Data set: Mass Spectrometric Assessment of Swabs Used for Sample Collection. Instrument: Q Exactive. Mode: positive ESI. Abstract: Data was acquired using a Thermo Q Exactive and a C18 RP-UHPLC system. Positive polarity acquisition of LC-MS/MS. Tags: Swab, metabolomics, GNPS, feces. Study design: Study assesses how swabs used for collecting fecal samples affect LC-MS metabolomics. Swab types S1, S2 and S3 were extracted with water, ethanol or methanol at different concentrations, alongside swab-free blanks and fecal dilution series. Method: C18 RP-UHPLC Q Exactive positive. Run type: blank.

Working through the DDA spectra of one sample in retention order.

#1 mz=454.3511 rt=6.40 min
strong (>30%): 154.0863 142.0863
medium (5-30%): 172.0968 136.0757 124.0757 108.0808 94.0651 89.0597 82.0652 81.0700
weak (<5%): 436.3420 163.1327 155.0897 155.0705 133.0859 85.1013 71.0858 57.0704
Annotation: Best formula C26H47NO5 as [M+H]+; not identified further.
Annotated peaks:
  m/z 57.0704 C4H9+
  m/z 81.0700 C6H9+
  m/z 82.0652 C5H8N+
  m/z 94.0651 C6H8N+
  m/z 108.0808 C7H10N+
  m/z 124.0757 C7H10NO+
  m/z 136.0757 C8H10NO+
  m/z 142.0863 C7H12NO2+
  m/z 154.0863 C8H12NO2+
  m/z 155.0705 C8H11O3+
  m/z 172.0968 C8H14NO3+

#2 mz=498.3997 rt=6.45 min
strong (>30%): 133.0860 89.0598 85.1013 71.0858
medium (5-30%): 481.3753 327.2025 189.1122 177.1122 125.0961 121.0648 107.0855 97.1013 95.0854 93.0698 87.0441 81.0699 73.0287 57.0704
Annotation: Ion C25H56NO8+, likely [M+NH4]+ of C25H52O8; structure open. Estimated probability 0.97.
Annotated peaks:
  m/z 57.0704 C4H9+
  m/z 71.0858 C5H11+
  m/z 73.0287 C3H5O2+
  m/z 81.0699 C6H9+
  m/z 85.1013 C6H13+
  m/z 87.0441 C4H7O2+
  m/z 89.0598 C4H9O2+
  m/z 93.0698 C7H9+
  m/z 95.0854 C7H11+
  m/z 97.1013 C7H13+
  m/z 107.0855 C8H11+
  m/z 121.0648 C8H9O+
  m/z 177.1122 C8H17O4+
  m/z 189.1122 C9H17O4+
  m/z 327.2025 C14H31O8+
  m/z 481.3753 C25H53O8+ (NH3 lost)
Chance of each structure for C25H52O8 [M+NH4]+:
  CCCCCCCCCCCOCCOCCOCCOCCOCCOCCOCCO (47%)
  other (53%)

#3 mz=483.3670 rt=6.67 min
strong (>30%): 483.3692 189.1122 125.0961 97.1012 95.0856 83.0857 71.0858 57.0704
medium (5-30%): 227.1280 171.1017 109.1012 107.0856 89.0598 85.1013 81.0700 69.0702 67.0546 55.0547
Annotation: Formula only (level 4): C28H50O6, [M+H]+.
Annotated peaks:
  m/z 55.0547 C4H7+
  m/z 57.0704 C4H9+
  m/z 67.0546 C5H7+
  m/z 69.0702 C5H9+
  m/z 71.0858 C5H11+
  m/z 81.0700 C6H9+
  m/z 83.0857 C6H11+
  m/z 85.1013 C6H13+
  m/z 95.0856 C7H11+
  m/z 97.1012 C7H13+
  m/z 107.0856 C8H11+
  m/z 109.1012 C8H13+
  m/z 171.1017 C9H15O3+
  m/z 189.1122 C9H17O4+
  m/z 227.1280 C12H19O4+
  m/z 483.3692 precursor

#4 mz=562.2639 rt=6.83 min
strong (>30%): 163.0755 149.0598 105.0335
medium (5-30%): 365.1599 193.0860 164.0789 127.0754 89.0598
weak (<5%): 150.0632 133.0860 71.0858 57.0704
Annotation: Ion C29H40NO10+, likely [M+NH4]+ of C29H36O10; structure open. Estimated probability 0.90.
Annotated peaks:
  m/z 89.0598 C4H9O2+
  m/z 105.0335 C7H5O+
  m/z 127.0754 C7H11O2+
  m/z 149.0598 C9H9O2+
  m/z 163.0755 C10H11O2+
  m/z 193.0860 C11H13O3+
  m/z 365.1599 C19H25O7+

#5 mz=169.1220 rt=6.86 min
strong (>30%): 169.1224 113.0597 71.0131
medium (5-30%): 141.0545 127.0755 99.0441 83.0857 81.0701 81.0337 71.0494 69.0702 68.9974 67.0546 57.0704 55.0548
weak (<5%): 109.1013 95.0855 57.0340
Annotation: Ion formula C10H17O2+; adduct and structure open. Estimated probability 1.00.
Annotated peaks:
  m/z 55.0548 C4H7+
  m/z 57.0340 C3H5O+
  m/z 57.0704 C4H9+
  m/z 67.0546 C5H7+
  m/z 68.9974 C3HO2+
  m/z 69.0702 C5H9+
  m/z 71.0131 C3H3O2+ (C7H14 lost)
  m/z 71.0494 C4H7O+ (C6H10O lost)
  m/z 81.0337 C5H5O+ (C5H12O lost)
  m/z 81.0701 C6H9+ (C4H8O2 lost)
  m/z 83.0857 C6H11+ (C4H6O2 lost)
  m/z 95.0855 C7H11+ (C3H6O2 lost)
  m/z 99.0441 C5H7O2+ (C5H10 lost)
  m/z 109.1013 C8H13+ (C2H4O2 lost)
  m/z 113.0597 C6H9O2+ (C4H8 lost)
  m/z 127.0755 C7H11O2+ (C3H6 lost)
  m/z 169.1224 precursor

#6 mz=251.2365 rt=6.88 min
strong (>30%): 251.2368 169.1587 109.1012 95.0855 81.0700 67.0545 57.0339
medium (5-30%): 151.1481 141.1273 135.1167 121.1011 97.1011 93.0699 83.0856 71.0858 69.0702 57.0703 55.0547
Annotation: Ion formula C17H31O+; adduct and structure open. Class: Organooxygen compounds. Estimated probability 1.00.
Annotated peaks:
  m/z 55.0547 C4H7+
  m/z 57.0339 C3H5O+
  m/z 57.0703 C4H9+
  m/z 67.0545 C5H7+
  m/z 69.0702 C5H9+
  m/z 71.0858 C5H11+
  m/z 81.0700 C6H9+
  m/z 83.0856 C6H11+
  m/z 93.0699 C7H9+
  m/z 95.0855 C7H11+
  m/z 97.1011 C7H13+
  m/z 109.1012 C8H13+
  m/z 135.1167 C10H15+
  m/z 141.1273 C9H17O+
  m/z 151.1481 C11H19+
  m/z 169.1587 C11H21O+ (C6H10 lost)
  m/z 251.2368 precursor

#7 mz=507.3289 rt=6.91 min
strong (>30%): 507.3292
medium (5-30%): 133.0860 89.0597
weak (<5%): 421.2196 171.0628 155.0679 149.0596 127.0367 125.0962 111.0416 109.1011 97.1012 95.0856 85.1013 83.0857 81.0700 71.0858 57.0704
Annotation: Ion C27H48NaO7+, likely [M+Na]+ of C27H48O7; structure open. Estimated probability 0.95.
Annotated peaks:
  m/z 57.0704 C4H9+
  m/z 71.0858 C5H11+
  m/z 81.0700 C6H9+
  m/z 83.0857 C6H11+
  m/z 85.1013 C6H13+
  m/z 95.0856 C7H11+
  m/z 97.1012 C7H13+
  m/z 109.1011 C8H13+
  m/z 111.0416 C4H8NaO2+
  m/z 127.0367 C4H8NaO3+
  m/z 149.0596 C9H9O2+
  m/z 155.0679 C6H12NaO3+
  m/z 171.0628 C6H12NaO4+
  m/z 421.2196 C21H34NaO7+ (C6H14 lost)
  m/z 507.3292 precursor
Chance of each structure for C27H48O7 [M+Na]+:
  CCCCCCC(C)(C)c1ccc(OCCOCCOCCOCCOCCOCCO)cc1 (35%)
  CCCCCCCCCc1ccc(OCCOCCOCCOCCOCCOCCO)cc1 (6%)
  other (59%)

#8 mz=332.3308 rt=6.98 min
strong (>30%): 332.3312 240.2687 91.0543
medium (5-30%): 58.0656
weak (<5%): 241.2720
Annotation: Ion formula C23H42N+; adduct and structure open. Estimated probability 1.00.
Annotated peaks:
  m/z 58.0656 C3H8N+
  m/z 91.0543 C7H7+
  m/z 240.2687 C16H34N+ (C7H8 lost)
  m/z 332.3312 precursor

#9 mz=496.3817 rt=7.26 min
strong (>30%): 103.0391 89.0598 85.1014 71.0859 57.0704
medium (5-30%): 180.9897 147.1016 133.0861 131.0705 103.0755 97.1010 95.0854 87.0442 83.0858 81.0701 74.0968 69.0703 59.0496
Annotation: Ion formula C25H54NO8+; adduct and structure open. Estimated probability 0.99.
Annotated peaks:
  m/z 57.0704 C4H9+
  m/z 59.0496 C3H7O+
  m/z 69.0703 C5H9+
  m/z 71.0859 C5H11+
  m/z 81.0701 C6H9+
  m/z 83.0858 C6H11+
  m/z 85.1014 C6H13+
  m/z 87.0442 C4H7O2+
  m/z 89.0598 C4H9O2+
  m/z 95.0854 C7H11+
  m/z 97.1010 C7H13+
  m/z 103.0391 C4H7O3+
  m/z 103.0755 C5H11O2+
  m/z 131.0705 C6H11O3+
  m/z 147.1016 C7H15O3+

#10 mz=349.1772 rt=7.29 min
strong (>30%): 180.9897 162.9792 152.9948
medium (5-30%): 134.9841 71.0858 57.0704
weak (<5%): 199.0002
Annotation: Ion formula C16H30O6P+; adduct and structure open. Another ion of the same compound would help confirm this. Estimated probability 0.90.
Annotated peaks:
  m/z 57.0704 C4H9+
  m/z 71.0858 C5H11+
  m/z 134.9841 C3H4O4P+
  m/z 152.9948 C3H6O5P+
  m/z 162.9792 C4H4O5P+
  m/z 180.9897 C4H6O6P+

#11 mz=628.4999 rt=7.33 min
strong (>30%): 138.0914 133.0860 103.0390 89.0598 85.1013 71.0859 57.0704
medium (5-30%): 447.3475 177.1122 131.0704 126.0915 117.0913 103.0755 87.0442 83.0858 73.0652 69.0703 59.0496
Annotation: Ion formula C32H70NO10+; adduct and structure open. Class: Organooxygen compounds. Estimated probability 0.99.
Annotated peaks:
  m/z 57.0704 C4H9+
  m/z 59.0496 C3H7O+
  m/z 69.0703 C5H9+
  m/z 71.0859 C5H11+
  m/z 73.0652 C4H9O+
  m/z 83.0858 C6H11+
  m/z 85.1013 C6H13+
  m/z 87.0442 C4H7O2+
  m/z 89.0598 C4H9O2+
  m/z 103.0390 C4H7O3+
  m/z 103.0755 C5H11O2+
  m/z 117.0913 C6H13O2+
  m/z 131.0704 C6H11O3+
  m/z 177.1122 C8H17O4+

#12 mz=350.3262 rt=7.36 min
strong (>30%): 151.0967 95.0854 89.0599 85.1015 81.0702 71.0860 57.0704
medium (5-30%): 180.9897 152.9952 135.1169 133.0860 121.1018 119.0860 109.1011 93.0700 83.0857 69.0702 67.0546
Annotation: Ion C19H44NO4+, likely [M+NH4]+ of C19H40O4; structure open. Estimated probability 0.92.
Annotated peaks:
  m/z 57.0704 C4H9+
  m/z 67.0546 C5H7+
  m/z 69.0702 C5H9+
  m/z 71.0860 C5H11+
  m/z 81.0702 C6H9+
  m/z 83.0857 C6H11+
  m/z 85.1015 C6H13+
  m/z 93.0700 C7H9+
  m/z 95.0854 C7H11+
  m/z 109.1011 C8H13+
  m/z 119.0860 C9H11+
  m/z 135.1169 C10H15+
  m/z 151.0967 C6H15O4+
Chance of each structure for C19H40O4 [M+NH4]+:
  2-[2-(2-tridecoxyethoxy)ethoxy]ethanol, CCCCCCCCCCCCCOCCOCCOCCO (44%)
  2-[2-[2-(11-methyldodecoxy)ethoxy]ethoxy]ethanol, CC(C)CCCCCCCCCCOCCOCCOCCO (4%)
  other (52%)

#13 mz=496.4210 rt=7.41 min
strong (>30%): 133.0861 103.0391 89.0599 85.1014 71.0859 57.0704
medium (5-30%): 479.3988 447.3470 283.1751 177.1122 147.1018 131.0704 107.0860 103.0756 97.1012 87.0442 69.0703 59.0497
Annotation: Ion C26H58NO7+, likely [M+NH4]+ of C26H54O7; structure open. Class: Organooxygen compounds. Estimated probability 0.98.
Annotated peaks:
  m/z 57.0704 C4H9+
  m/z 59.0497 C3H7O+
  m/z 69.0703 C5H9+
  m/z 71.0859 C5H11+
  m/z 85.1014 C6H13+
  m/z 87.0442 C4H7O2+
  m/z 97.1012 C7H13+
  m/z 103.0391 C4H7O3+
  m/z 103.0756 C5H11O2+
  m/z 107.0860 C8H11+
  m/z 131.0704 C6H11O3+
  m/z 147.1018 C7H15O3+
  m/z 283.1751 C12H27O7+
Chance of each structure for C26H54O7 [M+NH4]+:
  3,6,9,12,15,18-Hexaoxadotriacontan-1-ol, CCCCCCCCCCCCCCOCCOCCOCCOCCOCCOCCO (48%)
  other (52%)

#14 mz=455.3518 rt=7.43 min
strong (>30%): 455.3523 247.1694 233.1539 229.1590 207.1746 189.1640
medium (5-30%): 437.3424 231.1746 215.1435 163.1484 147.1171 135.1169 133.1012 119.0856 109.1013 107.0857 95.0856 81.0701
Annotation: Ion formula C30H47O3+; adduct and structure open. Class: Prenol lipids. Estimated probability 1.00.
Annotated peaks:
  m/z 81.0701 C6H9+
  m/z 95.0856 C7H11+
  m/z 107.0857 C8H11+
  m/z 109.1013 C8H13+
  m/z 119.0856 C9H11+
  m/z 135.1169 C10H15+
  m/z 147.1171 C11H15+
  m/z 163.1484 C12H19+
  m/z 189.1640 C14H21+
  m/z 207.1746 C14H23O+
  m/z 215.1435 C15H19O+
  m/z 229.1590 C16H21O+
  m/z 231.1746 C16H23O+
  m/z 233.1539 C15H21O2+
  m/z 247.1694 C16H23O2+
  m/z 437.3424 C30H45O2+ (H2O lost)
  m/z 455.3523 precursor

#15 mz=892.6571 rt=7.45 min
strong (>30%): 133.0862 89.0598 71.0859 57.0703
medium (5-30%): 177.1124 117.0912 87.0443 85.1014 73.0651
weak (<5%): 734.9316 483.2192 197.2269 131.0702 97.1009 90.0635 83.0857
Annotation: Ion C44H94NO16+, likely [M+NH4]+ of C44H90O16; structure open. Class: Organooxygen compounds. Estimated probability 0.93.
Annotated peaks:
  m/z 57.0703 C4H9+
  m/z 71.0859 C5H11+
  m/z 73.0651 C4H9O+
  m/z 83.0857 C6H11+
  m/z 85.1014 C6H13+
  m/z 87.0443 C4H7O2+
  m/z 89.0598 C4H9O2+
  m/z 117.0912 C6H13O2+
  m/z 177.1124 C8H17O4+
Chance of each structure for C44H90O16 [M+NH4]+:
  CCCCCCCCCCCCCCOCCOCCOCCOCCOCCOCCOCCOCCOCCOCCOCCOCCOCCOCCOCCO (30%)
  other (70%)

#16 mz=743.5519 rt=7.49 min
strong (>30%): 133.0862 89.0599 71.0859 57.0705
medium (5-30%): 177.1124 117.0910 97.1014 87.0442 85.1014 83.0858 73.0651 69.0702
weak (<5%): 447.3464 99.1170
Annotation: Ion C38H79O13+, likely [M+H]+ of C38H78O13; structure open. Class: Organooxygen compounds. Estimated probability 0.96.
Annotated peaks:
  m/z 57.0705 C4H9+
  m/z 69.0702 C5H9+
  m/z 71.0859 C5H11+
  m/z 73.0651 C4H9O+
  m/z 83.0858 C6H11+
  m/z 85.1014 C6H13+
  m/z 87.0442 C4H7O2+
  m/z 89.0599 C4H9O2+
  m/z 97.1014 C7H13+
  m/z 99.1170 C7H15+
  m/z 117.0910 C6H13O2+
  m/z 177.1124 C8H17O4+
Chance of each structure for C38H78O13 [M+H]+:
  CCCCCCCCCCCCCCOCCOCCOCCOCCOCCOCCOCCOCCOCCOCCOCCOCCO (48%)
  other (52%)

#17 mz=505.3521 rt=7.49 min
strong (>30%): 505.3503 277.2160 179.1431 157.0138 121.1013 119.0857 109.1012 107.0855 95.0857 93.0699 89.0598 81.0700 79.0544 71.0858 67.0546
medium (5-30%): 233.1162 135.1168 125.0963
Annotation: Ion formula C30H49O6+; adduct and structure open. Estimated probability 0.93.
Annotated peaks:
  m/z 67.0546 C5H7+
  m/z 71.0858 C5H11+
  m/z 79.0544 C6H7+
  m/z 81.0700 C6H9+
  m/z 93.0699 C7H9+
  m/z 95.0857 C7H11+
  m/z 107.0855 C8H11+
  m/z 109.1012 C8H13+
  m/z 119.0857 C9H11+
  m/z 135.1168 C10H15+
  m/z 157.0138 C6H5O5+
  m/z 179.1431 C12H19O+
  m/z 277.2160 C18H29O2+
  m/z 505.3503 precursor

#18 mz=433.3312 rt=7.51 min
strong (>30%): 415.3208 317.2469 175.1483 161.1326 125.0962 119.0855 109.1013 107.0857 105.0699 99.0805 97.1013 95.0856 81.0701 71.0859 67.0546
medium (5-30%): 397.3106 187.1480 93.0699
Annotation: Ion formula C27H45O4+; adduct and structure open. Estimated probability 0.97.
Annotated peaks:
  m/z 67.0546 C5H7+
  m/z 71.0859 C5H11+
  m/z 81.0701 C6H9+
  m/z 93.0699 C7H9+
  m/z 95.0856 C7H11+
  m/z 97.1013 C7H13+
  m/z 99.0805 C6H11O+
  m/z 105.0699 C8H9+
  m/z 107.0857 C8H11+
  m/z 109.1013 C8H13+
  m/z 119.0855 C9H11+
  m/z 161.1326 C12H17+
  m/z 175.1483 C13H19+
  m/z 187.1480 C14H19+
  m/z 317.2469 C21H33O2+
  m/z 397.3106 C27H41O2+ (2 H2O lost)
  m/z 415.3208 C27H43O3+ (H2O lost)

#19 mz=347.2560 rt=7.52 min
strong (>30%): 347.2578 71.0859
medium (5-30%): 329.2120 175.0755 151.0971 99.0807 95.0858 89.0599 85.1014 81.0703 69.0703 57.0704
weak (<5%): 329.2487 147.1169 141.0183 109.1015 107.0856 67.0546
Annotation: Ion formula C20H36NaO3+; adduct and structure open. Another ion of the same compound would help confirm this. Estimated probability 0.93.
Annotated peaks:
  m/z 57.0704 C4H9+
  m/z 67.0546 C5H7+
  m/z 69.0703 C5H9+
  m/z 71.0859 C5H11+
  m/z 81.0703 C6H9+
  m/z 85.1014 C6H13+
  m/z 95.0858 C7H11+
  m/z 99.0807 C6H11O+
  m/z 107.0856 C8H11+
  m/z 109.1015 C8H13+
  m/z 147.1169 C11H15+
  m/z 347.2578 precursor

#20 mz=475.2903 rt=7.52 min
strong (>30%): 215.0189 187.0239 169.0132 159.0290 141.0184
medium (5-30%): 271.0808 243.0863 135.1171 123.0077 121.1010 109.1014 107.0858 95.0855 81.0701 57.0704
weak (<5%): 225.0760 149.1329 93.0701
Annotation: Ion C24H43O9+, likely [M+H]+ of C24H42O9; structure open. Class: Carboxylic acids and derivatives. Estimated probability 0.94.
Annotated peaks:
  m/z 57.0704 C4H9+
  m/z 81.0701 C6H9+
  m/z 93.0701 C7H9+
  m/z 95.0855 C7H11+
  m/z 107.0858 C8H11+
  m/z 109.1014 C8H13+
  m/z 135.1171 C10H15+
  m/z 141.0184 C6H5O4+
  m/z 149.1329 C11H17+
  m/z 159.0290 C6H7O5+
  m/z 169.0132 C7H5O5+
  m/z 187.0239 C7H7O6+
  m/z 215.0189 C8H7O7+
  m/z 225.0760 C11H13O5+
  m/z 243.0863 C11H15O6+

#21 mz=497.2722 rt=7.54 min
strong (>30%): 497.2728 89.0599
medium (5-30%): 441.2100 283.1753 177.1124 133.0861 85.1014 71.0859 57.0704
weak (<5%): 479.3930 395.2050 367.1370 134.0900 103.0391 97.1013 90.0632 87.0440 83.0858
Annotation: Ion C24H42NaO9+, likely [M+Na]+ of C24H42O9; structure open. Estimated probability 0.92.
Annotated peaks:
  m/z 57.0704 C4H9+
  m/z 71.0859 C5H11+
  m/z 83.0858 C6H11+
  m/z 85.1014 C6H13+
  m/z 87.0440 C4H7O2+
  m/z 89.0599 C4H9O2+
  m/z 97.1013 C7H13+
  m/z 103.0391 C4H7O3+
  m/z 177.1124 C8H17O4+
  m/z 283.1753 C12H27O7+
  m/z 367.1370 C16H24NaO8+
  m/z 441.2100 C20H34NaO9+ (C4H8 lost)
  m/z 497.2728 precursor

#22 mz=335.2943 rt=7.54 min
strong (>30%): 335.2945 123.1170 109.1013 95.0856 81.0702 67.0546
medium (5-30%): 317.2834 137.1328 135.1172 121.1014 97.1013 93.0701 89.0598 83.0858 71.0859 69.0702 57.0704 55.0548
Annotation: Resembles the [M+H-H2O]+ spectrum of FA 20:2;O (m/z 307.2632); the precursor differs by +C2H4. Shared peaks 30, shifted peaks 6. That gives C22H39O2+. Most simply C2H4 more (chain two carbons longer, or two methyls), position undetermined.
Annotated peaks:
  m/z 55.0548 C4H7+
  m/z 57.0704 C4H9+
  m/z 67.0546 C5H7+
  m/z 69.0702 C5H9+
  m/z 71.0859 C5H11+
  m/z 81.0702 C6H9+
  m/z 83.0858 C6H11+
  m/z 93.0701 C7H9+
  m/z 95.0856 C7H11+
  m/z 97.1013 C7H13+
  m/z 109.1013 C8H13+
  m/z 123.1170 C9H15+
  m/z 135.1172 C10H15+
  m/z 137.1328 C10H17+
  m/z 317.2834 C22H37O+ (H2O lost)
  m/z 335.2945 precursor

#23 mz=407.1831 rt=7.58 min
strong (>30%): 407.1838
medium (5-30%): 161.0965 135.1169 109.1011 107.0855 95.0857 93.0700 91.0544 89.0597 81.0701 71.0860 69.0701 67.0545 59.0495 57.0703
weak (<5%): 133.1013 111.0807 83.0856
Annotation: Level 3: related to the [M+Na]+ ion of Gibberellin A4&A7, C=C1CC23CC1CCC2C12C=CC(O)C(C)(C(=O)O1)C2C3C(=O)O, with +C4H6 (+54.0470 Da). (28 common, 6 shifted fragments) So [M+Na]+ of C23H28O5. The scaffold is a hypothesis.
Annotated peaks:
  m/z 57.0703 C4H9+
  m/z 67.0545 C5H7+
  m/z 69.0701 C5H9+
  m/z 71.0860 C5H11+
  m/z 81.0701 C6H9+
  m/z 83.0856 C6H11+
  m/z 91.0544 C7H7+
  m/z 93.0700 C7H9+
  m/z 95.0857 C7H11+
  m/z 107.0855 C8H11+
  m/z 109.1011 C8H13+
  m/z 111.0807 C7H11O+
  m/z 135.1169 C10H15+
  m/z 161.0965 C11H13O+
  m/z 407.1838 precursor

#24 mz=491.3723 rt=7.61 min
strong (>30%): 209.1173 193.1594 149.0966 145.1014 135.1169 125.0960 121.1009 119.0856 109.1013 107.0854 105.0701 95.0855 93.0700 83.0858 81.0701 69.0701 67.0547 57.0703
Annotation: Level 3: related to the [M+H]+ ion of Panaxatriol, CC1(C)CCCC(C)(C2CCC3(C)C2C(O)CC2C4(C)CCC(O)C(C)(C)C4C(O)CC23C)O1, with +O -H2 (+13.9793 Da). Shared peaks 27, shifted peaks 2. Likely C30H50O5, observed as [M+H]+. The link is tentative.
Annotated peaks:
  m/z 57.0703 C4H9+
  m/z 67.0547 C5H7+
  m/z 69.0701 C5H9+
  m/z 81.0701 C6H9+
  m/z 83.0858 C6H11+
  m/z 93.0700 C7H9+
  m/z 95.0855 C7H11+
  m/z 105.0701 C8H9+
  m/z 107.0854 C8H11+
  m/z 109.1013 C8H13+
  m/z 119.0856 C9H11+
  m/z 135.1169 C10H15+
  m/z 145.1014 C11H13+
  m/z 149.0966 C10H13O+

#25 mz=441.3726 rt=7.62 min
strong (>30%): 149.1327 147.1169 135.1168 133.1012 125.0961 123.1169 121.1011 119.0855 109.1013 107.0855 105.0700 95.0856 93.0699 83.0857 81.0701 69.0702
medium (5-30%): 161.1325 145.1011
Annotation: Ion formula C30H49O2+; adduct and structure open. Class: Prenol lipids. Estimated probability 1.00.
Annotated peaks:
  m/z 69.0702 C5H9+
  m/z 81.0701 C6H9+
  m/z 83.0857 C6H11+
  m/z 93.0699 C7H9+
  m/z 95.0856 C7H11+
  m/z 105.0700 C8H9+
  m/z 107.0855 C8H11+
  m/z 109.1013 C8H13+
  m/z 119.0855 C9H11+
  m/z 123.1169 C9H15+
  m/z 135.1168 C10H15+
  m/z 145.1011 C11H13+
  m/z 147.1169 C11H15+
  m/z 149.1327 C11H17+
  m/z 161.1325 C12H17+

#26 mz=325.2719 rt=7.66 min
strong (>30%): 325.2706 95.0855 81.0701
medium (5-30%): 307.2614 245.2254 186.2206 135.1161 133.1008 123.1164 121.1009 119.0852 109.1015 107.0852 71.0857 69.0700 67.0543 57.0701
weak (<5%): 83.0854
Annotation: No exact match. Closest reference: 8-hydroxy-8-(3-octyloxiran-2-yl)octanoic acid, CCCCCCCCC1OC1C(O)CCCCCCC(=O)O ([M+H-H2O]+ 297.2424), shifted by +28.0313 (+C2H4). (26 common, 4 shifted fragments) That gives C20H37O3+. Suggests C2H4 more (chain two carbons longer, or two methyls). The formula is firmer than the structure.
Annotated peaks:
  m/z 57.0701 C4H9+
  m/z 67.0543 C5H7+
  m/z 69.0700 C5H9+
  m/z 71.0857 C5H11+
  m/z 81.0701 C6H9+
  m/z 83.0854 C6H11+
  m/z 95.0855 C7H11+
  m/z 107.0852 C8H11+
  m/z 109.1015 C8H13+
  m/z 119.0852 C9H11+
  m/z 123.1164 C9H15+
  m/z 135.1161 C10H15+
  m/z 325.2706 precursor

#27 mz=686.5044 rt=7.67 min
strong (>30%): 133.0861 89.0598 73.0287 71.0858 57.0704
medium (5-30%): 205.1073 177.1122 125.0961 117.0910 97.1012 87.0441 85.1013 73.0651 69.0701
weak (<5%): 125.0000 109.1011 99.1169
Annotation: Ion C34H72NO12+, likely [M+NH4]+ of C34H68O12; structure open. Estimated probability 0.97.
Annotated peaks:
  m/z 57.0704 C4H9+
  m/z 69.0701 C5H9+
  m/z 71.0858 C5H11+
  m/z 73.0287 C3H5O2+
  m/z 73.0651 C4H9O+
  m/z 85.1013 C6H13+
  m/z 87.0441 C4H7O2+
  m/z 89.0598 C4H9O2+
  m/z 97.1012 C7H13+
  m/z 117.0910 C6H13O2+
  m/z 177.1122 C8H17O4+
  m/z 205.1073 C9H17O5+
Chance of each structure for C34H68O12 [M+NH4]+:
  CCCCCCCCCCCCCOCCOCCOCCOCCOCCOCCOCCOCCOCCOCCC(=O)O (17%)
  CCCCCCCCCCCCCOCCOCCOCCOCCOCCOCCOCCOCCOCCOCCOC=O (in silico) (12%)
  other (71%)

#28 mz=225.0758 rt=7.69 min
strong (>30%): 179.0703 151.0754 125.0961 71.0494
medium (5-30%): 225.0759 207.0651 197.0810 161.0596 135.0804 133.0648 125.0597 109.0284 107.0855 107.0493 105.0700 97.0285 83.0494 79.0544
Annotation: Ion formula C11H13O5+; adduct and structure open. Estimated probability 1.00.
Annotated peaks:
  m/z 71.0494 C4H7O+
  m/z 79.0544 C6H7+
  m/z 83.0494 C5H7O+
  m/z 97.0285 C5H5O2+
  m/z 105.0700 C8H9+
  m/z 107.0493 C7H7O+
  m/z 107.0855 C8H11+
  m/z 109.0284 C6H5O2+
  m/z 125.0597 C7H9O2+
  m/z 133.0648 C9H9O+ (C2H4O4 lost)
  m/z 135.0804 C9H11O+ (C2H2O4 lost)
  m/z 151.0754 C9H11O2+ (C2H2O3 lost)
  m/z 161.0596 C10H9O2+ (CH2O2 + H2O lost)
  m/z 179.0703 C10H11O3+ (CH2O2 lost)
  m/z 197.0810 C10H13O4+ (CO lost)
  m/z 207.0651 C11H11O4+ (H2O lost)
  m/z 225.0759 precursor

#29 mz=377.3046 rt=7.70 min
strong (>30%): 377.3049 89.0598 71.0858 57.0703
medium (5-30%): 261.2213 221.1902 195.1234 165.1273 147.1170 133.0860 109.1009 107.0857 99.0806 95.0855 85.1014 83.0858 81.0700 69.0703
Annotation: Ion formula C24H41O3+; adduct and structure open. Estimated probability 0.99.
Annotated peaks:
  m/z 57.0703 C4H9+
  m/z 69.0703 C5H9+
  m/z 71.0858 C5H11+
  m/z 81.0700 C6H9+
  m/z 83.0858 C6H11+
  m/z 85.1014 C6H13+
  m/z 95.0855 C7H11+
  m/z 99.0806 C6H11O+
  m/z 107.0857 C8H11+
  m/z 109.1009 C8H13+
  m/z 147.1170 C11H15+
  m/z 165.1273 C11H17O+
  m/z 221.1902 C15H25O+
  m/z 261.2213 C18H29O+
  m/z 377.3049 precursor
